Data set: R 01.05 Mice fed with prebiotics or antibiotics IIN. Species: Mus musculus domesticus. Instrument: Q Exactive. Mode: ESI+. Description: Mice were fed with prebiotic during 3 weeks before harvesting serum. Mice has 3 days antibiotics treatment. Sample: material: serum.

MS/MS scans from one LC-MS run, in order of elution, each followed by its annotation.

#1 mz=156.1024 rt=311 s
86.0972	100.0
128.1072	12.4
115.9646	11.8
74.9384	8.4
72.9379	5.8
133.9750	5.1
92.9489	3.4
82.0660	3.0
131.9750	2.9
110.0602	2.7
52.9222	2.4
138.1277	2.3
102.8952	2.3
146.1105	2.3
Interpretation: Main product ions: 128.1072 C7H14NO+, 86.0972 C5H12N+. Composition C8H14NO2+; not identified further. Estimated probability 0.99.
Chance of each structure for C8H15NO3 [M+H-H2O]+: N-acetyl-l-leucine, CC(=O)NC(CC(C)C)C(=O)O: 0.23; N-acetyl-d-norleucine, CCCCC(NC(C)=O)C(=O)O: 0.11; N-Acetyl-allo-isoleucine, CCC(C)C(NC(C)=O)C(=O)O: 0.07; none of these: 0.59

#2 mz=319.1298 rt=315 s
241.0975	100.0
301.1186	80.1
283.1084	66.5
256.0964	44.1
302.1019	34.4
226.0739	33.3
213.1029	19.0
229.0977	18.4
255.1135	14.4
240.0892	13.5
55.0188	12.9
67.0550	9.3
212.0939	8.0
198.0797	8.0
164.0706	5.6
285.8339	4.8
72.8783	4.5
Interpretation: Main product ions: 283.1084 C16H15N2O3+, 255.1135 C15H15N2O2+, 241.0975 C14H13N2O2+, 229.0977 C13H13N2O2+, 213.1029 C13H13N2O+, 55.0188 C3H3O+. C16H19N2O5+; most likely C16H18N2O5 as [M+H]+. No structure assigned. Estimated probability 0.97.
Chance of each structure for C16H18N2O5 [M+H]+: C=CC1=C(C)C(=O)NC1(O)C=C1NC(=O)C(CCC(=O)O)=C1C: 0.19; C=CC1=C(C)C(=O)NC1=CC1(O)NC(=O)C(CCC(=O)O)=C1C: 0.08; C=CC1=C(C)C(O)(C=C2NC(=O)C(CCC(=O)O)=C2C)NC1=O: 0.06; none of these: 0.67

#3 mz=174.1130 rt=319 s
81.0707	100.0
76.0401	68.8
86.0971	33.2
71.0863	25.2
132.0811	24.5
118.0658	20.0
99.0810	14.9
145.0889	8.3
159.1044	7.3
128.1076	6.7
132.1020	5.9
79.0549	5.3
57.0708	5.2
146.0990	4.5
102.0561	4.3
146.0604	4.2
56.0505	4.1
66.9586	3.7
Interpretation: Main product ions: 86.0971 C5H12N+, 81.0707 C6H9+, 76.0401 C2H6NO2+, 71.0863 C5H11+. C8H16NO3+; most likely C8H15NO3 as [M+H]+. No structure assigned. Class: Carboxylic acids and derivatives. Estimated probability 0.96.

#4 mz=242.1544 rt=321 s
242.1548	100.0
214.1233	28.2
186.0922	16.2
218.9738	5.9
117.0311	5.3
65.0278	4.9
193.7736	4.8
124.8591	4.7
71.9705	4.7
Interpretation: Peaks explained: 214.1233 C14H16NO+, 186.0922 C12H12NO+. Composition C16H20NO+; not identified further. Estimated probability 0.93.

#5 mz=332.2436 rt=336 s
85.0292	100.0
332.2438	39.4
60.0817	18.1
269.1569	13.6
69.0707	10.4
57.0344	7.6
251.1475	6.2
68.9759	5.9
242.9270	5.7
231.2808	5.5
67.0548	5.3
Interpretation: Fragments: 85.0292 C4H5O2+, 69.0707 C5H9+, 60.0817 C3H10N+. [M+H]+ of CAR 10:0;O, C17H33NO5 (rule-based lipid annotation).

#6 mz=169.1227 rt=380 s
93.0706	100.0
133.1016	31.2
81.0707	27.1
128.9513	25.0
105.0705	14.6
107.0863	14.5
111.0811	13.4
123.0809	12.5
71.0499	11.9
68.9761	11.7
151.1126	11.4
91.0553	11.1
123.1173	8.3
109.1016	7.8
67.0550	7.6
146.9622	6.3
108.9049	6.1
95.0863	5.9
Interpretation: Main product ions: 133.1016 C10H13+, 93.0706 C7H9+, 81.0707 C6H9+. C10H17O2+; most likely C10H16O2 as [M+H]+. No structure assigned. Estimated probability 0.89.

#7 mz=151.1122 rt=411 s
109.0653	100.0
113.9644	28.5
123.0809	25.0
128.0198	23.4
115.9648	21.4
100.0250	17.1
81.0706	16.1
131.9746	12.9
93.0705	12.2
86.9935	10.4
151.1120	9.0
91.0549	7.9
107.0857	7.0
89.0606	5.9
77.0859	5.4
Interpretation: Fragments: 123.0809 C8H11O+, 109.0653 C7H9O+, 81.0706 C6H9+. Composition C10H15O+; not identified further. Class: Prenol lipids. Estimated probability 1.00.
Chance of each structure: 2-Methyl-5-(prop-1-en-2-yl)cyclohex-3-enone, C=C(C)C1C=CC(C)C(=O)C1 as [M+H]+: 0.27; 4-hydroxy-2-methyl-4-propan-2-ylcyclohex-2-en-1-one, CC1=CC(O)(C(C)C)CCC1=O as [M+H-H2O]+: 0.08; 1s-(-)-Verbenone, CC1=CC(=O)C2CC1C2(C)C as [M+H]+: 0.06; none of these: 0.59

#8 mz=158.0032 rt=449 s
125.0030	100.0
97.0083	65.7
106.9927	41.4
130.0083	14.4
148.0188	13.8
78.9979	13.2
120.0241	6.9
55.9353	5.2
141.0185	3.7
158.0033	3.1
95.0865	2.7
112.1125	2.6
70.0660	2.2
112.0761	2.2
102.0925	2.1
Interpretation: Not annotated.

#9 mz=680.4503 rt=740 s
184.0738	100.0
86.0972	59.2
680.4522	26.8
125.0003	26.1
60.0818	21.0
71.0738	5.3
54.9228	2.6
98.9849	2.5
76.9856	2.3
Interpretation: Peaks explained: 184.0738 C5H15NO4P+, 125.0003 C2H6O4P+, 86.0972 C5H12N+. Composition C34H67NO10P+; not identified further. Class: Glycerophospholipids. Estimated probability 0.99.

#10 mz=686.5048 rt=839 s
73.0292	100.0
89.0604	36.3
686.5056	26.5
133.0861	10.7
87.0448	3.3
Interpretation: C34H72NO12+; most likely C34H68O12 as [M+NH4]+. No structure assigned. Class: Carboxylic acids and derivatives. Estimated probability 0.96.
Chance of each structure for C34H68O12 [M+NH4]+: CCCCCCCCCCCCCOCCOCCOCCOCCOCCOCCOCCOCCOCCOCCC(=O)O: 0.17; CCCCCCCCCCCCCOCCOCCOCCOCCOCCOCCOCCOCCOCCOCCOC=O (in silico): 0.12; none of these: 0.71

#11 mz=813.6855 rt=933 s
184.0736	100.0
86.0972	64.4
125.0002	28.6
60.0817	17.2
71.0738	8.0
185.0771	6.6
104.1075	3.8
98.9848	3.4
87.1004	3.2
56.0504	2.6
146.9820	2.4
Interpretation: Main product ions: 184.0736 C5H15NO4P+, 86.0972 C5H12N+. [M+H]+ of SM 42:2;O2, C47H93N2O6P. Estimated probability 1.00.
